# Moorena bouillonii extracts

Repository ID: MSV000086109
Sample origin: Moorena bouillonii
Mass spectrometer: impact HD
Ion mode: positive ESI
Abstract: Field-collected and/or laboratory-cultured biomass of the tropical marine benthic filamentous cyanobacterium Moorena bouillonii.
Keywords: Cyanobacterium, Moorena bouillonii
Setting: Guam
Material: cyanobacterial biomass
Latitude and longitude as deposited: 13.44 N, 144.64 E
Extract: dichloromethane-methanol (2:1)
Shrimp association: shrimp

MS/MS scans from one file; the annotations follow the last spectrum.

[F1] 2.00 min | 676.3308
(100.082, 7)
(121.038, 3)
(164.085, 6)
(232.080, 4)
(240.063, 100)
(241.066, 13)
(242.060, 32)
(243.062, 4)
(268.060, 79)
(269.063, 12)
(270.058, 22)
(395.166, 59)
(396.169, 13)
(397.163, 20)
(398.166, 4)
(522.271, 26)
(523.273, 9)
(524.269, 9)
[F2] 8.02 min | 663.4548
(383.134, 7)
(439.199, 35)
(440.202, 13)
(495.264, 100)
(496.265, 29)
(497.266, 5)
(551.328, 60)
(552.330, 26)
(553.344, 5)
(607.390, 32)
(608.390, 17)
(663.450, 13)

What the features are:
F1 (676.3308): Formula C38H44F3N5OS ([M+H]+), rings plus double bonds: 18. No structure assigned.
Peaks: m/z 270.058 C13H6F2N5+ | m/z 232.080 C8H9F3N5+ | m/z 164.085 C5H14N3OS+
F2 (663.4548): [M+H]+, C42H63O4P, C(C)(C)(C)c1cc(C(C)(C)C)ccc1OP(=O)(Oc1ccc(C(C)(C)C)cc1C(C)(C)C)Oc1ccc(C(C)(C)C)cc1C(C)(C)C, Tris(2,4-di-tert-butylphenyl)phosphate [level 2] Regioisomers cannot be ruled out by MS2. Class: Organic acids and derivatives > Organic phosphoric acids and derivatives.
Peaks: m/z 663.450 precursor | m/z 607.390 C38H56O4P+ loss of C4H8 | m/z 551.328 C34H48O4P+ loss of C8H16
